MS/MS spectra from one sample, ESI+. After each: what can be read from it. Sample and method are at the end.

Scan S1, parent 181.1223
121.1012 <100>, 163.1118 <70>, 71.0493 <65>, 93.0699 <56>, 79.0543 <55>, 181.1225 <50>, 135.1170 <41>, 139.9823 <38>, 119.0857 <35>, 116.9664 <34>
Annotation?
The ion is C11H17O2+. (p = 1.00).
Annotated peaks: m/z 71.0493 C4H7O+ loss of C7H10O; m/z 79.0543 C6H7+ loss of C5H10O2; m/z 93.0699 C7H9+ loss of C4H8O2; m/z 119.0857 C9H11+ loss of C2H6O2; m/z 121.1012 C9H13+ loss of C2H4O2; m/z 135.1170 C10H15+ loss of CH2O2; m/z 163.1118 C11H15O+ loss of H2O; m/z 181.1225 precursor

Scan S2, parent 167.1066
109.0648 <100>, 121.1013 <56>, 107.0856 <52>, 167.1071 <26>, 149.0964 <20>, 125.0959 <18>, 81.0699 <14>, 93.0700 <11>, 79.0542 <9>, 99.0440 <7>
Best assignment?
The ion is C10H15O2+. (p = 1.00).
Annotated peaks: m/z 79.0542 C6H7+ loss of C4H8O2; m/z 81.0699 C6H9+ loss of C4H6O2; m/z 93.0700 C7H9+ loss of C3H6O2; m/z 99.0440 C5H7O2+ loss of C5H8; m/z 107.0856 C8H11+ loss of C2H4O2; m/z 109.0648 C7H9O+ loss of C3H6O; m/z 121.1013 C9H13+ loss of CH2O2; m/z 125.0959 C8H13O+ loss of C2H2O; m/z 149.0964 C10H13O+ loss of H2O; m/z 167.1071 precursor

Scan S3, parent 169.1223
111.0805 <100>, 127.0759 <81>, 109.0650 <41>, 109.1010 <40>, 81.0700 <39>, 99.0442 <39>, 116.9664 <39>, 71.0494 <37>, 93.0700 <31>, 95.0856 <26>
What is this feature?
C10H17O2+; most likely C10H16O2 as [M+H]+. No structure assigned. (p = 0.88).
Possible structures for C10H16O2 [M+H]+ (probability): Jasmine lactone, CCC=CCC1CCCC(=O)O1, p=0.04; 4,5-dimethyloct-4-ene-2,7-dione, CC(=O)CC(C)=C(C)CC(C)=O, p=0.04; dec-7-ene-2,4-dione, CCC=CCCC(=O)CC(C)=O, p=0.03; other, p=0.89
Annotated peaks: m/z 71.0494 C4H7O+ loss of C6H10O; m/z 81.0700 C6H9+ loss of C4H8O2; m/z 93.0700 C7H9+ loss of C3H8O2; m/z 95.0856 C7H11+ loss of C3H6O2; m/z 99.0442 C5H7O2+ loss of C5H10; m/z 109.0650 C7H9O+ loss of C3H8O; m/z 109.1010 C8H13+ loss of C2H4O2; m/z 111.0805 C7H11O+ loss of C3H6O; m/z 127.0759 C7H11O2+ loss of C3H6

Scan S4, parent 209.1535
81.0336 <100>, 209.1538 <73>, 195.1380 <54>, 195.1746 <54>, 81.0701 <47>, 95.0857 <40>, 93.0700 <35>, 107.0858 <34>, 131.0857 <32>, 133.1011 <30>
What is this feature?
The ion is C13H21O2+. (p = 1.00).
Annotated peaks: m/z 81.0336 C5H5O+ loss of C8H16O; m/z 81.0701 C6H9+ loss of C7H12O2; m/z 93.0700 C7H9+ loss of C6H12O2; m/z 95.0857 C7H11+ loss of C6H10O2; m/z 107.0858 C8H11+ loss of C5H10O2; m/z 131.0857 C10H11+ loss of C3H10O2; m/z 133.1011 C10H13+ loss of C3H8O2; m/z 195.1380 C12H19O2+ loss of CH2; m/z 209.1538 precursor

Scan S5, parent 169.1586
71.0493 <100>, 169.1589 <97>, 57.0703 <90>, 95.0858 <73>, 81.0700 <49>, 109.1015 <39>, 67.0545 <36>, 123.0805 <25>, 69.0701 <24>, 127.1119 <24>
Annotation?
The ion is C11H21O+. (p = 1.00).
Annotated peaks: m/z 57.0703 C4H9+ loss of C7H12O; m/z 67.0545 C5H7+ loss of C6H14O; m/z 69.0701 C5H9+ loss of C6H12O; m/z 71.0493 C4H7O+ loss of C7H14; m/z 81.0700 C6H9+ loss of C5H12O; m/z 95.0858 C7H11+ loss of C4H10O; m/z 109.1015 C8H13+ loss of C3H8O; m/z 127.1119 C8H15O+ loss of C3H6; m/z 169.1589 precursor

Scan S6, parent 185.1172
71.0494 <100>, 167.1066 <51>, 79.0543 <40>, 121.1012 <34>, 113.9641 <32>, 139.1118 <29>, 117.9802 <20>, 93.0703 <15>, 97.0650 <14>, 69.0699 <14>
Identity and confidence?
The ion is C10H17O3+. (p = 1.00).
Annotated peaks: m/z 69.0699 C5H9+ loss of C5H8O3; m/z 71.0494 C4H7O+ loss of C6H10O2; m/z 79.0543 C6H7+ loss of C4H10O3; m/z 93.0703 C7H9+ loss of C3H8O3; m/z 97.0650 C6H9O+ loss of C4H8O2; m/z 121.1012 C9H13+ loss of CH2O2 + H2O; m/z 139.1118 C9H15O+ loss of CH2O2; m/z 167.1066 C10H15O2+ loss of H2O

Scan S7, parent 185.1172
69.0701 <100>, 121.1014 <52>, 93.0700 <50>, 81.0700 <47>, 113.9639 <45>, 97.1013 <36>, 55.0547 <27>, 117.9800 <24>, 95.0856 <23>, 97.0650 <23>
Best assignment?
The ion is C10H17O3+. (p = 0.99).
Annotated peaks: m/z 55.0547 C4H7+ loss of C6H10O3; m/z 69.0701 C5H9+ loss of C5H8O3; m/z 81.0700 C6H9+ loss of C4H8O3; m/z 93.0700 C7H9+ loss of C3H8O3; m/z 95.0856 C7H11+ loss of C3H6O3; m/z 97.0650 C6H9O+ loss of C4H8O2; m/z 97.1013 C7H13+ loss of C3H4O3; m/z 121.1014 C9H13+ loss of CH2O2 + H2O

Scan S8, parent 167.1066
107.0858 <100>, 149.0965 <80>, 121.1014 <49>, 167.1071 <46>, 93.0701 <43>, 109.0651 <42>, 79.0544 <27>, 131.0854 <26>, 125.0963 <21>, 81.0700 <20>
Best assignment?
The ion is C10H15O2+. (p = 1.00).
Annotated peaks: m/z 79.0544 C6H7+ loss of C4H8O2; m/z 81.0700 C6H9+ loss of C4H6O2; m/z 93.0701 C7H9+ loss of C3H6O2; m/z 107.0858 C8H11+ loss of C2H4O2; m/z 109.0651 C7H9O+ loss of C3H6O; m/z 121.1014 C9H13+ loss of CH2O2; m/z 125.0963 C8H13O+ loss of C2H2O; m/z 131.0854 C10H11+ loss of 2 H2O; m/z 149.0965 C10H13O+ loss of H2O; m/z 167.1071 precursor

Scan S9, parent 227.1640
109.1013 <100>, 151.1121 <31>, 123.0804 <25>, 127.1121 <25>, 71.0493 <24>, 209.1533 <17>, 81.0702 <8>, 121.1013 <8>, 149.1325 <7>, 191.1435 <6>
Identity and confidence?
The ion is C13H23O3+. (p = 1.00).
Annotated peaks: m/z 71.0493 C4H7O+ loss of C9H16O2; m/z 81.0702 C6H9+ loss of C7H14O3; m/z 109.1013 C8H13+ loss of C5H10O3; m/z 121.1013 C9H13+ loss of C4H10O3; m/z 123.0804 C8H11O+ loss of C5H12O2; m/z 127.1121 C8H15O+ loss of C5H8O2; m/z 149.1325 C11H17+ loss of C2H6O3; m/z 151.1121 C10H15O+ loss of C3H8O2; m/z 191.1435 C13H19O+ loss of 2 H2O; m/z 209.1533 C13H21O2+ loss of H2O

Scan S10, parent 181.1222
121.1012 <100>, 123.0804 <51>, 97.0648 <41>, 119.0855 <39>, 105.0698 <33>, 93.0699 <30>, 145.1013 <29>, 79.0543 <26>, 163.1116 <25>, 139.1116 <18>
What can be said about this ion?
The ion is C11H17O2+. (p = 1.00).
Annotated peaks: m/z 79.0543 C6H7+ loss of C5H10O2; m/z 93.0699 C7H9+ loss of C4H8O2; m/z 97.0648 C6H9O+ loss of C5H8O; m/z 105.0698 C8H9+ loss of C3H8O2; m/z 119.0855 C9H11+ loss of C2H6O2; m/z 121.1012 C9H13+ loss of C2H4O2; m/z 123.0804 C8H11O+ loss of C3H6O; m/z 139.1116 C9H15O+ loss of C2H2O; m/z 145.1013 C11H13+ loss of 2 H2O; m/z 163.1116 C11H15O+ loss of H2O

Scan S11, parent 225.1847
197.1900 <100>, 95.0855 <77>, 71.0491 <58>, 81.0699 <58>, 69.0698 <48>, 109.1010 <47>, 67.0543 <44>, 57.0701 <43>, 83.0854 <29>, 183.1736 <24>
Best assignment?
The ion is C14H25O2+. Likely class: Fatty Acyls. (p = 1.00).
Annotated peaks: m/z 57.0701 C4H9+ loss of C10H16O2; m/z 67.0543 C5H7+ loss of C9H18O2; m/z 69.0698 C5H9+ loss of C9H16O2; m/z 71.0491 C4H7O+ loss of C10H18O; m/z 81.0699 C6H9+ loss of C8H16O2; m/z 83.0854 C6H11+ loss of C8H14O2; m/z 95.0855 C7H11+ loss of C7H14O2; m/z 109.1010 C8H13+ loss of C6H12O2; m/z 183.1736 C12H23O+ loss of C2H2O; m/z 197.1900 C13H25O+ loss of CO

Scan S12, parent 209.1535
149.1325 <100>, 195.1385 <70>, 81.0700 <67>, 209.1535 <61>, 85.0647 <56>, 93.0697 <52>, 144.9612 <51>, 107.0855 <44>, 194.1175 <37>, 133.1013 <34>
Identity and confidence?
The ion is C13H21O2+. (p = 1.00).
Annotated peaks: m/z 81.0700 C6H9+ loss of C7H12O2; m/z 85.0647 C5H9O+ loss of C8H12O; m/z 93.0697 C7H9+ loss of C6H12O2; m/z 107.0855 C8H11+ loss of C5H10O2; m/z 133.1013 C10H13+ loss of C3H8O2; m/z 149.1325 C11H17+ loss of C2H4O2; m/z 195.1385 C12H19O2+ loss of CH2; m/z 209.1535 precursor

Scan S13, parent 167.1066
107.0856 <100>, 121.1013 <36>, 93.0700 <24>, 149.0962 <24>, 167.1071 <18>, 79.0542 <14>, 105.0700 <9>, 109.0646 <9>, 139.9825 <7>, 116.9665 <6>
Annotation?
The ion is C10H15O2+. (p = 1.00).
Annotated peaks: m/z 79.0542 C6H7+ loss of C4H8O2; m/z 93.0700 C7H9+ loss of C3H6O2; m/z 105.0700 C8H9+ loss of C2H6O2; m/z 107.0856 C8H11+ loss of C2H4O2; m/z 109.0646 C7H9O+ loss of C3H6O; m/z 121.1013 C9H13+ loss of CH2O2; m/z 149.0962 C10H13O+ loss of H2O; m/z 167.1071 precursor

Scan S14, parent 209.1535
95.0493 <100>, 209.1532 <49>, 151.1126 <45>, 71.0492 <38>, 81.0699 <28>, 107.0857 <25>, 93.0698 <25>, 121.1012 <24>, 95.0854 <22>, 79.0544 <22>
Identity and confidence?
The ion is C13H21O2+. (p = 1.00).
Possible structures for C13H20O2 [M+H]+ (probability): CC(=O)C=CC12OC1(C)CCCC2(C)C, p=0.15; other, p=0.85
Annotated peaks: m/z 71.0492 C4H7O+ loss of C9H14O; m/z 79.0544 C6H7+ loss of C7H14O2; m/z 81.0699 C6H9+ loss of C7H12O2; m/z 93.0698 C7H9+ loss of C6H12O2; m/z 95.0493 C6H7O+ loss of C7H14O; m/z 95.0854 C7H11+ loss of C6H10O2; m/z 107.0857 C8H11+ loss of C5H10O2; m/z 121.1012 C9H13+ loss of C4H8O2; m/z 151.1126 C10H15O+ loss of C3H6O; m/z 209.1532 precursor

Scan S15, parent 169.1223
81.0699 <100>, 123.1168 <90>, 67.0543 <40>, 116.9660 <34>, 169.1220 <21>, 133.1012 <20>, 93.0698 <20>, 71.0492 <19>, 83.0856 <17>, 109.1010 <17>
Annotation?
The ion is C10H17O2+. (p = 1.00).
Annotated peaks: m/z 67.0543 C5H7+ loss of C5H10O2; m/z 71.0492 C4H7O+ loss of C6H10O; m/z 81.0699 C6H9+ loss of C4H8O2; m/z 83.0856 C6H11+ loss of C4H6O2; m/z 93.0698 C7H9+ loss of C3H8O2; m/z 109.1010 C8H13+ loss of C2H4O2; m/z 123.1168 C9H15+ loss of CH2O2; m/z 133.1012 C10H13+ loss of 2 H2O; m/z 169.1220 precursor

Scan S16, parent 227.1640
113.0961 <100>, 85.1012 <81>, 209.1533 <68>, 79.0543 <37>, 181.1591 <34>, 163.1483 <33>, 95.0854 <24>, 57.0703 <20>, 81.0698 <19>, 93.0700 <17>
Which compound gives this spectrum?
C13H23O3+; most likely C13H22O3 as [M+H]+. No structure assigned. (p = 0.82).
Annotated peaks: m/z 57.0703 C4H9+ loss of C9H14O3; m/z 79.0543 C6H7+ loss of C7H16O3; m/z 81.0698 C6H9+ loss of C7H14O3; m/z 85.1012 C6H13+ loss of C7H10O3; m/z 93.0700 C7H9+ loss of C6H14O3; m/z 95.0854 C7H11+ loss of C6H12O3; m/z 113.0961 C7H13O+ loss of C6H10O2; m/z 163.1483 C12H19+ loss of CH2O2 + H2O; m/z 181.1591 C12H21O+ loss of CH2O2; m/z 209.1533 C13H21O2+ loss of H2O

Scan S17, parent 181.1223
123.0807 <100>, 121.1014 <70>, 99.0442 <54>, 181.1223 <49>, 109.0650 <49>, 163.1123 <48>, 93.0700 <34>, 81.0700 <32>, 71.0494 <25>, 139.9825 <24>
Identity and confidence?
The ion is C11H17O2+. (p = 1.00).
Annotated peaks: m/z 71.0494 C4H7O+ loss of C7H10O; m/z 81.0700 C6H9+ loss of C5H8O2; m/z 93.0700 C7H9+ loss of C4H8O2; m/z 99.0442 C5H7O2+ loss of C6H10; m/z 109.0650 C7H9O+ loss of C4H8O; m/z 121.1014 C9H13+ loss of C2H4O2; m/z 123.0807 C8H11O+ loss of C3H6O; m/z 163.1123 C11H15O+ loss of H2O; m/z 181.1223 precursor

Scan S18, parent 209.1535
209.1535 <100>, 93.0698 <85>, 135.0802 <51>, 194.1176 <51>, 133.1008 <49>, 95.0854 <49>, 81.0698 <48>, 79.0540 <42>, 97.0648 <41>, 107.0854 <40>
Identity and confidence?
The ion is C13H21O2+. (p = 1.00).
Annotated peaks: m/z 79.0540 C6H7+ loss of C7H14O2; m/z 81.0698 C6H9+ loss of C7H12O2; m/z 93.0698 C7H9+ loss of C6H12O2; m/z 95.0854 C7H11+ loss of C6H10O2; m/z 97.0648 C6H9O+ loss of C7H12O; m/z 107.0854 C8H11+ loss of C5H10O2; m/z 133.1008 C10H13+ loss of C3H8O2; m/z 135.0802 C9H11O+ loss of C4H10O; m/z 209.1535 precursor

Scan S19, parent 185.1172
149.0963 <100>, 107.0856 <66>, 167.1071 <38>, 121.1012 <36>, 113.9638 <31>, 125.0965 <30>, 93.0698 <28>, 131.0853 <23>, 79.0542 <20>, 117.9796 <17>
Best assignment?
C10H17O3+; most likely C10H16O3 as [M+H]+. No structure assigned. (p = 0.89).
Possible structures for C10H16O3 [M+H]+ (probability): 3-isopropenyl-6-oxoheptanoic acid, C=C(C)C(CCC(C)=O)CC(=O)O, p=0.16; CC(=O)CCCCC1CCC(=O)O1 (in silico), p=0.08; other, p=0.76
Annotated peaks: m/z 79.0542 C6H7+ loss of C4H10O3; m/z 93.0698 C7H9+ loss of C3H8O3; m/z 107.0856 C8H11+ loss of C2H6O3; m/z 121.1012 C9H13+ loss of CH2O2 + H2O; m/z 125.0965 C8H13O+ loss of C2H4O2; m/z 131.0853 C10H11+ loss of 3 H2O; m/z 149.0963 C10H13O+ loss of 2 H2O; m/z 167.1071 C10H15O2+ loss of H2O

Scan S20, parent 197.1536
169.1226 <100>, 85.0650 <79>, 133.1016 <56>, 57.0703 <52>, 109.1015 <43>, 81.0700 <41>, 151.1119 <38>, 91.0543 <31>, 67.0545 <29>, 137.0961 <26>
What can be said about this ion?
The ion is C12H21O2+. (p = 1.00).
Annotated peaks: m/z 57.0703 C4H9+ loss of C8H12O2; m/z 67.0545 C5H7+ loss of C7H14O2; m/z 81.0700 C6H9+ loss of C6H12O2; m/z 85.0650 C5H9O+ loss of C7H12O; m/z 91.0543 C7H7+ loss of C5H14O2; m/z 109.1015 C8H13+ loss of C4H8O2; m/z 133.1016 C10H13+ loss of C2H8O2; m/z 137.0961 C9H13O+ loss of C3H8O; m/z 151.1119 C10H15O+ loss of C2H6O; m/z 169.1226 C10H17O2+ loss of C2H4
